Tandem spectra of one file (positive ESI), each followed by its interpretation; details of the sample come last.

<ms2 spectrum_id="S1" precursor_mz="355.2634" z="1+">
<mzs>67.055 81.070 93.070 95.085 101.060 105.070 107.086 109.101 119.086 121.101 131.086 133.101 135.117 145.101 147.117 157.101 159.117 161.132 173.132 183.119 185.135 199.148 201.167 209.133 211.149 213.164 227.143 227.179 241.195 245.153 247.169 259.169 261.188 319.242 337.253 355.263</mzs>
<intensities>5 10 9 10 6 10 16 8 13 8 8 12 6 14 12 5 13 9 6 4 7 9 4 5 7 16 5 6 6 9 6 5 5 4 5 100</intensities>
<assignment>"C5H7+" "C6H9+" "C7H9+" "C7H11+" "C5H9O2+" "C8H9+" "C8H11+" "C8H13+" "C9H11+" "C9H13+" "C10H11+" "C10H13+" "C10H15+" "C11H13+" "C11H15+" "C12H13+" "C12H15+" "C12H17+" "C13H17+" "" "" "C15H19+" "" "C16H17+" "C16H19+" "C16H21+" "C16H19O+" "C17H23+" "C18H25+" "C16H21O2+" "C16H23O2+" "C17H23O2+" "" "C24H31+" "C24H33O+" "C24H35O2+ precursor"</assignment>
</ms2>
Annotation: Composition C24H35O2+; not identified further. Estimated probability 1.00. tR 261 s.

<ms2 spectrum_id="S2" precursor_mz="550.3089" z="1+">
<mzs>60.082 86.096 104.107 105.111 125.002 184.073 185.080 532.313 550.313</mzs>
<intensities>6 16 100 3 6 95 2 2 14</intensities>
<assignment>"C3H10N+" "C5H12N+" "C5H14NO+" "" "" "C5H15NO4P+" "" "" "C26H49NO9P+ precursor"</assignment>
</ms2>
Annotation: Composition C26H49NO9P+; not identified further. Class: Glycerophospholipids. Estimated probability 0.93. tR 256 s.

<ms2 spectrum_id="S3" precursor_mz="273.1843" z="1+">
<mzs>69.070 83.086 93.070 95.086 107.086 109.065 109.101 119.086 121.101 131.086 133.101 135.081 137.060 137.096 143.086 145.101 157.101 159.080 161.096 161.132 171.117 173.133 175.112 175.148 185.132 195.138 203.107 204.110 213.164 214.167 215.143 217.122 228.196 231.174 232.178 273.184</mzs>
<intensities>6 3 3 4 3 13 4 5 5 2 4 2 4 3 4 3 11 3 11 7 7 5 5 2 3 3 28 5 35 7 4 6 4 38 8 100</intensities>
<assignment>"C5H9+" "C6H11+" "C7H9+" "C7H11+" "C8H11+" "C7H9O+" "C8H13+" "C9H11+" "C9H13+" "C10H11+" "C10H13+" "C9H11O+" "C8H9O2+" "C9H13O+" "C11H11+" "C11H13+" "C12H13+" "C11H11O+" "C11H13O+" "C12H17+" "C13H15+" "C13H17+" "C12H15O+" "C13H19+" "C14H17+" "C12H19O2+" "C13H15O2+" "" "C16H21+" "" "C15H19O+" "C14H17O2+" "" "C16H23O+" "" "C18H25O2+ precursor"</assignment>
</ms2>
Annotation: Composition C18H25O2+; not identified further. Estimated probability 1.00. tR 254 s.

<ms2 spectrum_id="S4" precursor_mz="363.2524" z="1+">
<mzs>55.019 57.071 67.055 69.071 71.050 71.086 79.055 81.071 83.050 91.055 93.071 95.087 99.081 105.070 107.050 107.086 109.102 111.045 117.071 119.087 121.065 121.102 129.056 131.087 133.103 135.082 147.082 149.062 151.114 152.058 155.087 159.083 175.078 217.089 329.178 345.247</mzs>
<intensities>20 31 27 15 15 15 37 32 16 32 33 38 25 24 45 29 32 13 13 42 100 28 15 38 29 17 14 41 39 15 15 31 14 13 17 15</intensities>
<assignment>"C3H3O+" "C4H9+" "C5H7+" "C5H9+" "C4H7O+" "C5H11+" "C6H7+" "C6H9+" "C5H7O+" "C7H7+" "C7H9+" "C7H11+" "C6H11O+" "C8H9+" "C7H7O+" "C8H11+" "C8H13+" "C6H7O2+" "C9H9+" "" "C8H9O+" "" "C6H9O3+" "" "" "" "" "" "" "" "" "" "" "" "" ""</assignment>
</ms2>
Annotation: Composition C22H35O4+; not identified further. Estimated probability 0.98. tR 253 s.

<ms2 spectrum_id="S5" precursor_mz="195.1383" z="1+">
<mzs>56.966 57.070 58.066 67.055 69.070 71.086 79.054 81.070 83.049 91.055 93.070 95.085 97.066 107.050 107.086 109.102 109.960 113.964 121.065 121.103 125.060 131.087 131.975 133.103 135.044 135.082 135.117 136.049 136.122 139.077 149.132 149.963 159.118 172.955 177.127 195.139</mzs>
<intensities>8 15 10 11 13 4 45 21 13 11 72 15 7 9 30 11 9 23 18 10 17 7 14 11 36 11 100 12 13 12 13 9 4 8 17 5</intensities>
<assignment>"" "C4H9+" "" "C5H7+" "C5H9+" "C5H11+" "C6H7+" "C6H9+" "C5H7O+" "C7H7+" "C7H9+" "C7H11+" "C6H9O+" "C7H7O+" "C8H11+" "C8H13+" "" "" "C8H9O+" "" "C7H9O2+" "" "" "" "" "" "C10H15+" "" "" "" "C11H17+" "" "" "" "C12H17O+" "C12H19O2+ precursor"</assignment>
</ms2>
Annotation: Composition C12H19O2+; not identified further. Estimated probability 1.00. tR 268 s.

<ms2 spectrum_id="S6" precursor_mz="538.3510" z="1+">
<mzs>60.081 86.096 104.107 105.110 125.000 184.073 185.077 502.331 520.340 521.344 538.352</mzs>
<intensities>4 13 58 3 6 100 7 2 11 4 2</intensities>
<assignment>"" "C5H12N+" "C5H14NO+" "" "C2H6O4P+" "C5H15NO4P+" "" "" "C26H51NO7P+" "" "C26H53NO8P+ precursor"</assignment>
</ms2>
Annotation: [M+H]+ of LPC 18:1;O, C26H52NO8P. Estimated probability 0.91. tR 274 s.

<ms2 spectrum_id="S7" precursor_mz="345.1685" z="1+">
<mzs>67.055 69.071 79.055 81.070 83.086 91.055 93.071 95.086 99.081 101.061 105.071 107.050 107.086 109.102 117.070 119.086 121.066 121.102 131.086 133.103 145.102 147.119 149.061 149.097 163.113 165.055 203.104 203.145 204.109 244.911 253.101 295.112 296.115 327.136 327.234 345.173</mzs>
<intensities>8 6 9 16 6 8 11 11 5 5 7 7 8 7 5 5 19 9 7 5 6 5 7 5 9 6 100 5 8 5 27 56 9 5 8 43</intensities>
<assignment>"C5H7+" "C5H9+" "C6H7+" "C6H9+" "C6H11+" "C7H7+" "C7H9+" "C7H11+" "C6H11O+" "C5H9O2+" "C8H9+" "C7H7O+" "C8H11+" "C8H13+" "C9H9+" "C9H11+" "" "C9H13+" "C10H11+" "" "C11H13+" "" "" "C10H13O+" "" "C9H9O3+" "C11H16NaO2+" "" "" "" "" "" "" "" "" ""</assignment>
</ms2>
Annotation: Composition C18H26NaO5+; not identified further. Another ion of the same compound would help confirm this. Estimated probability 0.95. tR 249 s.

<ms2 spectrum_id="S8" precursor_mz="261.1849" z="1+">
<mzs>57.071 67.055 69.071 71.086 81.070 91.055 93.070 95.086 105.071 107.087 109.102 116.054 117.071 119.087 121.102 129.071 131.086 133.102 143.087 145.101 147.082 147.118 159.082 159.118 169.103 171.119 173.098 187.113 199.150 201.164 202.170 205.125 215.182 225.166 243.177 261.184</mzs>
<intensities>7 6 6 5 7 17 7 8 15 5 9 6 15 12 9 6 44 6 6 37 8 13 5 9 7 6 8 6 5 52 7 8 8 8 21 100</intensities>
<assignment>"C4H9+" "C5H7+" "C5H9+" "C5H11+" "C6H9+" "C7H7+" "C7H9+" "C7H11+" "C8H9+" "C8H11+" "C8H13+" "" "" "C9H11+" "C9H13+" "" "C10H11+" "C10H13+" "C11H11+" "C11H13+" "" "C11H15+" "" "C12H15+" "" "" "" "" "" "C15H21+" "C15H22+•" "" "" "" "" "C17H25O2+ precursor"</assignment>
</ms2>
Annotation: Composition C17H25O2+; not identified further. Estimated probability 0.99. tR 269 s.

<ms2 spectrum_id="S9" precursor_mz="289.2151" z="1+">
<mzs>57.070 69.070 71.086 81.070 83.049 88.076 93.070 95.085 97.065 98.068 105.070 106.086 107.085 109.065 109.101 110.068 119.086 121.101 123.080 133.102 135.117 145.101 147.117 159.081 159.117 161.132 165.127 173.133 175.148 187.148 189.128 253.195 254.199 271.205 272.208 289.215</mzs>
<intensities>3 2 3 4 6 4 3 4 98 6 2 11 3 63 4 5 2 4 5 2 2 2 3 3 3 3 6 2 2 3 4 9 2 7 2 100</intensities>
<assignment>"" "" "" "C6H9+" "C5H7O+" "" "C7H9+" "C7H11+" "C6H9O+" "" "C8H9+" "" "C8H11+" "C7H9O+" "" "" "C9H11+" "C9H13+" "C8H11O+" "C10H13+" "C10H15+" "C11H13+" "C11H15+" "" "C12H15+" "C12H17+" "" "C13H17+" "C13H19+" "C14H19+" "C13H17O+" "C19H25+" "" "C19H27O+" "" "C19H29O2+ precursor"</assignment>
</ms2>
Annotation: Putatively Testosterone (C19H28O2, [M+H]+): CC12CCC3C(CCC4=CC(=O)CCC43C)C1CCC2O. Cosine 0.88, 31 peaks. tR 260 s.

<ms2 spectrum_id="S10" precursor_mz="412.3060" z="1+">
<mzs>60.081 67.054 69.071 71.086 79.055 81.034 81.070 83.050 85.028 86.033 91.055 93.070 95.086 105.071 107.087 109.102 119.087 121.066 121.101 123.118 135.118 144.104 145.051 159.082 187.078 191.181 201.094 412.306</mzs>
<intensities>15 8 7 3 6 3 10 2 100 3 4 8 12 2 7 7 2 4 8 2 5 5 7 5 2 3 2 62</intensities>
<assignment>"C3H10N+" "C5H7+" "C5H9+" "" "C6H7+" "" "C6H9+" "" "C4H5O2+" "" "C7H7+" "C7H9+" "C7H11+" "" "C8H11+" "C8H13+" "" "C8H9O+" "C9H13+" "" "" "" "" "" "" "" "" "C23H42NO5+ precursor"</assignment>
</ms2>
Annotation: Level 3: CAR 16:2;O | C23H41NO5 | [M+H]+. The places of the oxygens and of any double bond are not determined. tR 274 s.

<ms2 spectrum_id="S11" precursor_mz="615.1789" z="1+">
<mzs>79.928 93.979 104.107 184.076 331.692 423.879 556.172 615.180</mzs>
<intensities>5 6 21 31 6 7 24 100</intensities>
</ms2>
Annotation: Not annotated. tR 262 s.

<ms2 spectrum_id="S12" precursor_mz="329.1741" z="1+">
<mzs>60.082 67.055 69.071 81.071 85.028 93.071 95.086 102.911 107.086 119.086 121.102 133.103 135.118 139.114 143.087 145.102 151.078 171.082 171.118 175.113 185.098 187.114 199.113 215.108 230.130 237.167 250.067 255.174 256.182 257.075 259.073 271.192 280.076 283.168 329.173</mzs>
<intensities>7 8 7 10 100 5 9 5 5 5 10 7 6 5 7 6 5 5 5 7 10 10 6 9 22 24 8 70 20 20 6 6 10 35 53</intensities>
<assignment>"" "C5H7+" "C5H9+" "C6H9+" "C4H5O2+" "C7H9+" "C7H11+" "" "C8H11+" "C9H11+" "C9H13+" "" "C10H15+" "" "" "C11H13+" "" "C12H11O+" "C13H15+" "" "" "" "" "C14H15O2+" "C15H18O2+•" "" "" "C18H23O+" "C18H24O+•" "" "" "" "" "C19H23O2+" "C20H25O4+ precursor"</assignment>
</ms2>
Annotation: Composition C20H25O4+; not identified further. Estimated probability 0.99. tR 253 s.

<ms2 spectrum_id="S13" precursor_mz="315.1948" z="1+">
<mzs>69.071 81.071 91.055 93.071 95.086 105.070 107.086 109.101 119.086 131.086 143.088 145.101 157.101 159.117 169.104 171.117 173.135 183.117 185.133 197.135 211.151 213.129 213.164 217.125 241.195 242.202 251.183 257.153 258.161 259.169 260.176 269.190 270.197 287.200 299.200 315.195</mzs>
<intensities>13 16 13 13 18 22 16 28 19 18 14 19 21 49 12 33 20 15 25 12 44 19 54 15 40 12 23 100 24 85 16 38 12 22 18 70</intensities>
<assignment>"C5H9+" "C6H9+" "C7H7+" "C7H9+" "C7H11+" "C8H9+" "C8H11+" "C8H13+" "C9H11+" "C10H11+" "" "C11H13+" "C12H13+" "C12H15+" "" "C13H15+" "" "C14H15+" "C14H17+" "" "" "C15H17O+" "C16H21+" "" "C18H25+" "C18H26+•" "" "C17H21O2+" "C17H22O2+•" "C17H23O2+" "C17H24O2+•" "C19H25O+" "C19H26O+•" "C19H27O2+" "" "C20H27O3+ precursor"</assignment>
</ms2>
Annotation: Composition C20H27O3+; not identified further. Estimated probability 1.00. tR 266 s.
Possible structures for C20H28O4 [M+H-H2O]+ (probability): 0.07 Gibberellin A12, C=C1CC23CC1CCC2C1(C)CCCC(C)(C(=O)O)C1C3C(=O)O; 0.04 CC(C)(O)c1ccc2c(c1)C(O)CC1C(C)(C(=O)O)CCCC21C; 0.89 something else

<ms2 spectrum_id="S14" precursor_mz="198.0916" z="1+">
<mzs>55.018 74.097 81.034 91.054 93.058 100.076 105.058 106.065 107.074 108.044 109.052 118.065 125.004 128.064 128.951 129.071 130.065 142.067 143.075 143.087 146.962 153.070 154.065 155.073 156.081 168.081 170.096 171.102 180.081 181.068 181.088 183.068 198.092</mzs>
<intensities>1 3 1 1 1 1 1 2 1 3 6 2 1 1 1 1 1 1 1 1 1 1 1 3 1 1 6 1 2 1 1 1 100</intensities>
<assignment>"C3H3O+" "" "C5H5O+" "C7H7+" "" "" "" "C7H8N+" "" "C6H6NO+" "C6H7NO+•" "C8H8N+" "" "" "" "" "C9H8N+" "" "" "" "" "C12H9+" "C11H8N+" "C11H9N+•" "C11H10N+" "C12H10N+" "C12H12N+" "" "C13H10N+" "" "" "C12H9NO+•" "C13H12NO+ precursor"</assignment>
</ms2>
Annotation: Composition C13H12NO+; not identified further. Estimated probability 0.98. tR 264 s.

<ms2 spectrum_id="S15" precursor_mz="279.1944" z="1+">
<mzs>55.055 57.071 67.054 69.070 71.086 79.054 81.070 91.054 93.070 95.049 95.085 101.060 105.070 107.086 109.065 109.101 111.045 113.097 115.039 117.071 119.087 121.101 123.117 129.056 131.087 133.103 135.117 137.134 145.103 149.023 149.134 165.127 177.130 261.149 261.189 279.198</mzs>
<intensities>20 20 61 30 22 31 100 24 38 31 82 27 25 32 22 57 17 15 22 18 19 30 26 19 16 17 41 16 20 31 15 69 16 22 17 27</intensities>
<assignment>"C4H7+" "C4H9+" "C5H7+" "C5H9+" "C5H11+" "C6H7+" "C6H9+" "C7H7+" "C7H9+" "C6H7O+" "C7H11+" "C5H9O2+" "C8H9+" "C8H11+" "C7H9O+" "C8H13+" "C6H7O2+" "C7H13O+" "C5H7O3+" "" "" "C9H13+" "C9H15+" "" "" "" "C10H15+" "" "" "" "" "C11H17O+" "" "" "" "C17H27O3+ precursor"</assignment>
</ms2>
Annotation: Composition C17H27O3+; not identified further. Estimated probability 0.98. tR 272 s.

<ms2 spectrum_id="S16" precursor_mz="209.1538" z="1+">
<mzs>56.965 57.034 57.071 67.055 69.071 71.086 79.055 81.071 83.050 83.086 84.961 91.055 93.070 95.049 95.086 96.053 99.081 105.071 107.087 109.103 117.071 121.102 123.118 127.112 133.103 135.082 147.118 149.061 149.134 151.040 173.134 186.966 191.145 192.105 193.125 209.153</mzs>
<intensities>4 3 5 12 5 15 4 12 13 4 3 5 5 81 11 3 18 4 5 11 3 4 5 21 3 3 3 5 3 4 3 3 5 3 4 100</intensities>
<assignment>"" "" "C4H9+" "C5H7+" "C5H9+" "C5H11+" "C6H7+" "C6H9+" "C5H7O+" "C6H11+" "" "C7H7+" "C7H9+" "C6H7O+" "C7H11+" "" "C6H11O+" "C8H9+" "C8H11+" "" "" "C9H13+" "C9H15+" "C8H15O+" "" "" "" "" "" "" "" "" "" "" "" "C13H21O2+ precursor"</assignment>
</ms2>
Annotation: Composition C13H21O2+; not identified further. Estimated probability 0.99. tR 275 s.

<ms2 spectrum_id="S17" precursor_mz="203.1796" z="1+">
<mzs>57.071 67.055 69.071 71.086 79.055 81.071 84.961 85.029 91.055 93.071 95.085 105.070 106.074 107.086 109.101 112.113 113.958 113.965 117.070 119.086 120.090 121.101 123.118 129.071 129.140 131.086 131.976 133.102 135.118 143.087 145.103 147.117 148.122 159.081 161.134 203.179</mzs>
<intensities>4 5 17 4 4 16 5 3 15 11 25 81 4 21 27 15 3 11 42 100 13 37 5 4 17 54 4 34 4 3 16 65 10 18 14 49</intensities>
<assignment>"" "C5H7+" "C5H9+" "C5H11+" "" "C6H9+" "" "" "C7H7+" "C7H9+" "C7H11+" "C8H9+" "" "C8H11+" "C8H13+" "" "" "" "C9H9+" "C9H11+" "" "C9H13+" "C9H15+" "" "" "C10H11+" "" "C10H13+" "" "" "" "C11H15+" "" "" "" "C15H23+ precursor"</assignment>
</ms2>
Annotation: Composition C15H23+; not identified further. Estimated probability 1.00. tR 278 s.

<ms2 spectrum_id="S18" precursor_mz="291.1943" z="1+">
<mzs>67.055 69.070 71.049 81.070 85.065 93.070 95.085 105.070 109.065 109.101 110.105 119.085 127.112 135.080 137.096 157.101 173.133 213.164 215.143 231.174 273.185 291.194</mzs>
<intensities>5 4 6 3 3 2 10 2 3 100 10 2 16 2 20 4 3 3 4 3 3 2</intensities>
<assignment>"C5H7+" "" "C4H7O+" "" "" "" "C7H11+" "" "" "C8H13+" "" "" "C8H15O+" "" "C9H13O+" "C12H13+" "" "" "" "" "" "C18H27O3+ precursor"</assignment>
</ms2>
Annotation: Composition C18H27O3+; not identified further. Estimated probability 1.00. tR 276 s.

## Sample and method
Species: Mus musculus
Mass spectrometer: Q-Exactive
Preparation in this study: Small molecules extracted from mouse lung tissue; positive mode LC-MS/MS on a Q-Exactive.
This injection: latitude and longitude as deposited: 32.84 N, 117.26 W; setting: On counter; method: positive mode LC-MS/MS, Q-Exactive; treatment: air control; genotype: LDLR knockout; time: 6 weeks; material: lung tissue; medium: high-fat diet
Title: Mouse Lung Tissue Extract
Repository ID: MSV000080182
